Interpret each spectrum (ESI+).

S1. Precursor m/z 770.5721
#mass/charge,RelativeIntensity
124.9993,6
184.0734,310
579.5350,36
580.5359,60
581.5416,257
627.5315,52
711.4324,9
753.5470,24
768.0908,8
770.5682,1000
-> Level 4: C43H81NO8P+. It comes off at 6.3 min.
Fragment ions: m/z 184.0734 C5H15NO4P+ | m/z 579.5350 C37H71O4+ (loss of C6H10NO4P) | m/z 753.5470 C43H78O8P+ (loss of NH3) | m/z 770.5682 precursor

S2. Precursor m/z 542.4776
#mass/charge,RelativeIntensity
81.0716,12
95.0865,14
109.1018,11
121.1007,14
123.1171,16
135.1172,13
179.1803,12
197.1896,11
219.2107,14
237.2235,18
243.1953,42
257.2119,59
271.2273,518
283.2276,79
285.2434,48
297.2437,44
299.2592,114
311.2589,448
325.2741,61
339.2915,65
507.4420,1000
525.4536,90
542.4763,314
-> Fragments are those of a diacylglycerol. Mass fits DG 13:0_16:1, C32H60O5, as [M+NH4]+. Chain lengths come from the fragments; sn-positions and double-bond positions are open. It comes off at 6.6 min.
Fragment ions: m/z 243.1953 C14H27O3+ | m/z 257.2119 C15H29O3+ | m/z 271.2273 C16H31O3+ | m/z 283.2276 C17H31O3+ | m/z 285.2434 C17H33O3+ | m/z 297.2437 C18H33O3+ | m/z 299.2592 C18H35O3+ | m/z 311.2589 C19H35O3+ | m/z 325.2741 C20H37O3+ | m/z 339.2915 C21H39O3+ | m/z 507.4420 C32H59O4+ (loss of H2O + NH3) | m/z 525.4536 C32H61O5+ (loss of NH3) | m/z 542.4763 precursor

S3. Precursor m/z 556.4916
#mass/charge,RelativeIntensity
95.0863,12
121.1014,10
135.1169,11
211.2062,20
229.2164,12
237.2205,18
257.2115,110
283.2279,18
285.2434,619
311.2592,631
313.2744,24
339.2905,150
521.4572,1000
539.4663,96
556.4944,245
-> DG 14:0_16:1, C33H62O5, [M+NH4]+; diacylglycerol by its class-specific fragments. Chain lengths come from the fragments; sn-positions and double-bond positions are open. It comes off at 6.9 min.
Fragment ions: m/z 257.2115 C15H29O3+ | m/z 285.2434 C17H33O3+ | m/z 311.2592 C19H35O3+ | m/z 339.2905 C21H39O3+ | m/z 521.4572 C33H61O4+ (loss of H2O + NH3) | m/z 539.4663 C33H63O5+ (loss of NH3) | m/z 556.4944 precursor

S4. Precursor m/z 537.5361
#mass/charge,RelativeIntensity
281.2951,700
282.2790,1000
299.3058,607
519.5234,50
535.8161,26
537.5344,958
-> Ion formula C34H69N2O2+; adduct and structure open. Likely class: Fatty Acyls. Confidence 1.00. It comes off at 7.1 min.
Fragment ions: m/z 281.2951 C18H37N2+ | m/z 282.2790 C18H36NO+ | m/z 299.3058 C18H39N2O+ | m/z 519.5234 C34H67N2O+ (loss of H2O) | m/z 537.5344 precursor

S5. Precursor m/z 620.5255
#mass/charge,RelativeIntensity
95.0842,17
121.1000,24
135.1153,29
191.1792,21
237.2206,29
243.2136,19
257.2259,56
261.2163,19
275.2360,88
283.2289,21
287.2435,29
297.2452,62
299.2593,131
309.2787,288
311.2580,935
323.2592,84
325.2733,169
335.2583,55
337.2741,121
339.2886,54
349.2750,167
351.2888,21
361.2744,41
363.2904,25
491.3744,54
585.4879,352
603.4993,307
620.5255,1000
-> DG 35:4, C38H66O5, [M+NH4]+; diacylglycerol by its class-specific fragments. It comes off at 7.2 min.
Fragment ions: m/z 257.2259 C19H29+ | m/z 275.2360 C19H31O+ | m/z 299.2593 C18H35O3+ | m/z 309.2787 C20H37O2+ | m/z 311.2580 C19H35O3+ | m/z 323.2592 C20H35O3+ | m/z 325.2733 C20H37O3+ | m/z 335.2583 C21H35O3+ | m/z 337.2741 C21H37O3+ | m/z 339.2886 C21H39O3+ | m/z 349.2750 C22H37O3+ | m/z 361.2744 C23H37O3+ | m/z 491.3744 C30H51O5+ (loss of C8H19N) | m/z 585.4879 C38H65O4+ (loss of H2O + NH3) | m/z 603.4993 C38H67O5+ (loss of NH3) | m/z 620.5255 precursor

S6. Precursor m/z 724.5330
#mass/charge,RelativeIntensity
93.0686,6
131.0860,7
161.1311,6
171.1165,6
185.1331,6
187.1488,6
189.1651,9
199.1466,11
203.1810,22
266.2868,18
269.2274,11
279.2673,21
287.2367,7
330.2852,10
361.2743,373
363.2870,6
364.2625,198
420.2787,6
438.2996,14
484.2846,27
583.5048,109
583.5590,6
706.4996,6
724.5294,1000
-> Ion formula C41H75NO7P+; adduct and structure open. Likely class: Glycerophospholipids. Confidence 1.00. It comes off at 6.8 min.
Fragment ions: m/z 203.1810 C15H23+ | m/z 279.2673 C19H35O+ | m/z 361.2743 C23H37O3+ | m/z 484.2846 C25H43NO6P+ | m/z 724.5294 precursor

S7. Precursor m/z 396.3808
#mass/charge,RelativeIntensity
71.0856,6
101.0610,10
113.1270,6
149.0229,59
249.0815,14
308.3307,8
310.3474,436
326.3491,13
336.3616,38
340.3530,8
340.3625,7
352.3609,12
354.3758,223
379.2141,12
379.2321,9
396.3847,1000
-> Ion formula C25H50NO2+; adduct and structure open. Confidence 0.96. It comes off at 6.5 min.
Fragment ions: m/z 310.3474 C21H44N+ (loss of C4H6O2) | m/z 336.3616 C23H46N+ (loss of C2H4O2) | m/z 354.3758 C23H48NO+ (loss of C2H2O) | m/z 396.3847 precursor

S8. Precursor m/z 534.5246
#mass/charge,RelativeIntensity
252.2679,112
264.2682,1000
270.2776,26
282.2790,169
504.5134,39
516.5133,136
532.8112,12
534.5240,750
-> Ion formula C35H68NO2+; adduct and structure open. Likely class: Sphingolipids. Confidence 1.00. It comes off at 7.2 min.
Fragment ions: m/z 252.2679 C17H34N+ | m/z 264.2682 C18H34N+ | m/z 282.2790 C18H36NO+ | m/z 516.5133 C35H66NO+ (loss of H2O) | m/z 534.5240 precursor

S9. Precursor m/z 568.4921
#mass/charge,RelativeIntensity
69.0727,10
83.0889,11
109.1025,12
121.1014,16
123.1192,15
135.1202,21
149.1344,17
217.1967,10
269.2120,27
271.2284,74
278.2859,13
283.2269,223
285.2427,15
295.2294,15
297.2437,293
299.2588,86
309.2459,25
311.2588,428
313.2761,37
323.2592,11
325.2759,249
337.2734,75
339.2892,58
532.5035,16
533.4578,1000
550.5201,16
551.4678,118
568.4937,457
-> DG 31:2, C34H62O5, [M+NH4]+; diacylglycerol by its class-specific fragments. Sum composition; the individual chains are not resolved. It comes off at 6.7 min.
Fragment ions: m/z 271.2284 C16H31O3+ | m/z 283.2269 C17H31O3+ | m/z 297.2437 C18H33O3+ | m/z 299.2588 C18H35O3+ | m/z 311.2588 C19H35O3+ | m/z 325.2759 C20H37O3+ | m/z 337.2734 C21H37O3+ | m/z 339.2892 C21H39O3+ | m/z 533.4578 C34H61O4+ (loss of H2O + NH3) | m/z 551.4678 C34H63O5+ (loss of NH3) | m/z 568.4937 precursor

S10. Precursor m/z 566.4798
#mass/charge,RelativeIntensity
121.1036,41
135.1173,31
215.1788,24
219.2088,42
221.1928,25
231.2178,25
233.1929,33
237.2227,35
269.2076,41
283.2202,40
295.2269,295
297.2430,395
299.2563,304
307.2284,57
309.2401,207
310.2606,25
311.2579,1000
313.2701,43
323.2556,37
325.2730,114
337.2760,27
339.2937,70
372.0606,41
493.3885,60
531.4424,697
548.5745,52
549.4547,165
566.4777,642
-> Lipid: DG 31:3 (C34H60O5, [M+NH4]+). Sum composition; the individual chains are not resolved. It comes off at 6.6 min.
Fragment ions: m/z 295.2269 C18H31O3+ | m/z 297.2430 C18H33O3+ | m/z 307.2284 C19H31O3+ | m/z 311.2579 C19H35O3+ | m/z 325.2730 C20H37O3+ | m/z 493.3885 C30H53O5+ (loss of C4H11N) | m/z 531.4424 C34H59O4+ (loss of H2O + NH3) | m/z 549.4547 C34H61O5+ (loss of NH3) | m/z 566.4777 precursor

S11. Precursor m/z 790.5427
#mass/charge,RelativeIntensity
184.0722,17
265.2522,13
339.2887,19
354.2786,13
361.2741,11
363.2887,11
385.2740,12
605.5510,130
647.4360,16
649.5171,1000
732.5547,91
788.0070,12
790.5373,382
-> Level 3: PE 40:7 | C45H76NO8P | [M+H]+. Only the total of carbons and double bonds is known. It comes off at 6.5 min.
Fragment ions: m/z 605.5510 C39H73O4+ (loss of C6H4NO4P) | m/z 790.5373 precursor

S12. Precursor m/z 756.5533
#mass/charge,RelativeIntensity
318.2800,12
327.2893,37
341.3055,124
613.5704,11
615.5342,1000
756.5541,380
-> [M+H]+ of PE 37:3, C42H78NO8P (rule-based lipid annotation). Sum composition; the individual chains are not resolved. It comes off at 7.2 min.
Fragment ions: m/z 341.3055 C21H41O3+ | m/z 615.5342 C40H71O4+ (loss of C2H8NO4P) | m/z 756.5541 precursor

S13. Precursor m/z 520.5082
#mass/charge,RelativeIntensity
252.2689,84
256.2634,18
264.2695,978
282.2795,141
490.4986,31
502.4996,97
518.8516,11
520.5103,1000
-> Ion formula C34H66NO2+; adduct and structure open. Likely class: Sphingolipids. Confidence 1.00. It comes off at 6.9 min.
Fragment ions: m/z 252.2689 C17H34N+ | m/z 264.2695 C18H34N+ | m/z 282.2795 C18H36NO+ | m/z 502.4996 C34H64NO+ (loss of H2O) | m/z 520.5103 precursor

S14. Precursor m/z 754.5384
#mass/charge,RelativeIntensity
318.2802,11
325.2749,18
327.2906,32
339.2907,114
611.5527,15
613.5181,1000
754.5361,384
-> phosphatidylethanolamine; PE 37:4; C42H76NO8P; [M+H]+. Only the total of carbons and double bonds is known. It comes off at 6.7 min.
Fragment ions: m/z 339.2907 C21H39O3+ | m/z 613.5181 C40H69O4+ (loss of C2H8NO4P) | m/z 754.5361 precursor

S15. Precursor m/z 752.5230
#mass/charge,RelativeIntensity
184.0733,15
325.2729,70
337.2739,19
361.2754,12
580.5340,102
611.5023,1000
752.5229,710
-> Lipid: PE 37:5 (C42H74NO8P, [M+H]+). It comes off at 6.3 min.
Fragment ions: m/z 325.2729 C20H37O3+ | m/z 580.5340 C36H70NO4+ (loss of C6H5O4P) | m/z 752.5229 precursor

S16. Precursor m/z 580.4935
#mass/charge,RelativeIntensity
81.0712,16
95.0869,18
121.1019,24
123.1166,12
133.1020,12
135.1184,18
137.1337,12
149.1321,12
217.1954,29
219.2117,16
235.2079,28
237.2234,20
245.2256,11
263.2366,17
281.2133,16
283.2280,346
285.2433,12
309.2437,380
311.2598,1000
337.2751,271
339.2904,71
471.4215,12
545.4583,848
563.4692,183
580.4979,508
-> Level 3: DG 32:3 | C35H62O5 | [M+NH4]+. Only the total of carbons and double bonds is known. It comes off at 6.7 min.
Fragment ions: m/z 283.2280 C17H31O3+ | m/z 309.2437 C19H33O3+ | m/z 311.2598 C19H35O3+ | m/z 337.2751 C21H37O3+ | m/z 339.2904 C21H39O3+ | m/z 545.4583 C35H61O4+ (loss of H2O + NH3) | m/z 563.4692 C35H63O5+ (loss of NH3) | m/z 580.4979 precursor

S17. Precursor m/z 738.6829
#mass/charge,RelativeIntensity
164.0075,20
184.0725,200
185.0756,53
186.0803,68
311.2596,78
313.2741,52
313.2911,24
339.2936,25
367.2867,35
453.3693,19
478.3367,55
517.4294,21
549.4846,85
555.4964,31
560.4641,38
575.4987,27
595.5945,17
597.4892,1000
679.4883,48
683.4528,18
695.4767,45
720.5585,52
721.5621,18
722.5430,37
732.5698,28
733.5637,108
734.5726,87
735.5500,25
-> Unknown. It comes off at 6.3 min.

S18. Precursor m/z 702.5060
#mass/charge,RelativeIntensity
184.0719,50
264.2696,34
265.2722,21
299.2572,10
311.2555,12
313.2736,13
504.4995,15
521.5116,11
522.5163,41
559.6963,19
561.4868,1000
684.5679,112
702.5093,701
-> Ion formula C38H73NO8P+; adduct and structure open. Likely class: Glycerophospholipids. Confidence 0.98. It comes off at 6.3 min.
Fragment ions: m/z 561.4868 C36H65O4+ (loss of C2H8NO4P) | m/z 702.5093 precursor

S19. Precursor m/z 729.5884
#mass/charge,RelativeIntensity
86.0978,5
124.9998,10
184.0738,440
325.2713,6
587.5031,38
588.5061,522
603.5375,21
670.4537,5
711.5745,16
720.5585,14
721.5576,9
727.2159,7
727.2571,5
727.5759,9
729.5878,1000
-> [M+H]+ of SM 36:2;O2, C41H81N2O6P (rule-based lipid annotation). It comes off at 6.3 min.
Fragment ions: m/z 184.0738 C5H15NO4P+ | m/z 729.5878 precursor

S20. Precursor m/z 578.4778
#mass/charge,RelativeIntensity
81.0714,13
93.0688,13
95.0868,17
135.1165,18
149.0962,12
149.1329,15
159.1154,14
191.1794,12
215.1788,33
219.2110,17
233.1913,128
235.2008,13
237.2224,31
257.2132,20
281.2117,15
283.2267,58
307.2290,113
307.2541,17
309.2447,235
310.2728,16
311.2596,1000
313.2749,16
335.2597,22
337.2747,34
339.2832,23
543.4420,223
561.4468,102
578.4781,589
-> DG 32:4, C35H60O5, [M+NH4]+; diacylglycerol by its class-specific fragments. Only the total of carbons and double bonds is known. It comes off at 6.5 min.
Fragment ions: m/z 233.1913 C16H25O+ | m/z 283.2267 C17H31O3+ | m/z 307.2290 C19H31O3+ | m/z 309.2447 C19H33O3+ | m/z 311.2596 C19H35O3+ | m/z 543.4420 C35H59O4+ (loss of H2O + NH3) | m/z 578.4781 precursor

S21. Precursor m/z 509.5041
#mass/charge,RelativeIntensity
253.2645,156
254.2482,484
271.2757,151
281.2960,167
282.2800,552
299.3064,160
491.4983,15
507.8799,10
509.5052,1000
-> Ion C32H65N2O2+, likely [M+H]+ of C32H64N2O2; structure open. Likely class: Fatty Acyls. Confidence 0.92. It comes off at 6.5 min.
Fragment ions: m/z 253.2645 C16H33N2+ | m/z 254.2482 C16H32NO+ | m/z 271.2757 C16H35N2O+ | m/z 281.2960 C18H37N2+ | m/z 282.2800 C18H36NO+ | m/z 299.3064 C18H39N2O+ | m/z 509.5052 precursor
Candidates for C32H64N2O2 [M+H]+, with the chance of each: N-[2-(tetradecanoylamino)ethyl]hexadecanamide, CCCCCCCCCCCCCCCC(=O)NCCNC(=O)CCCCCCCCCCCCC, p=50% | something else, p=50%

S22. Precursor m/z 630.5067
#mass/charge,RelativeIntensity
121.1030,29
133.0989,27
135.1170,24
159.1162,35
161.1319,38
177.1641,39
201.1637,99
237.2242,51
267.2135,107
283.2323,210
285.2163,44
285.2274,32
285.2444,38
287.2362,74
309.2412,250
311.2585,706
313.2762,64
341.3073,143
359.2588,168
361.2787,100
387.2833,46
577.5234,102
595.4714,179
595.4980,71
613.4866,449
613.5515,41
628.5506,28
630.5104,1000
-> [M+NH4]+ of DG 36:6, C39H64O5 (rule-based lipid annotation). Only the total of carbons and double bonds is known. It comes off at 6.8 min.
Fragment ions: m/z 159.1162 C12H15+ | m/z 161.1319 C12H17+ | m/z 177.1641 C13H21+ | m/z 201.1637 C15H21+ | m/z 285.2444 C17H33O3+ | m/z 287.2362 C20H31O+ | m/z 309.2412 C19H33O3+ | m/z 311.2585 C19H35O3+ | m/z 313.2762 C19H37O3+ | m/z 341.3073 C21H41O3+ | m/z 359.2588 C23H35O3+ | m/z 595.4714 C39H63O4+ (loss of H2O + NH3) | m/z 595.4980 C39H65NO3+• | m/z 613.4866 C39H65O5+ (loss of NH3) | m/z 630.5104 precursor

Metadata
Organism or sample type: Homo sapiens
Strain: Huh-7
Material: cultured liver cells
Method: positive mode QTOF
Title: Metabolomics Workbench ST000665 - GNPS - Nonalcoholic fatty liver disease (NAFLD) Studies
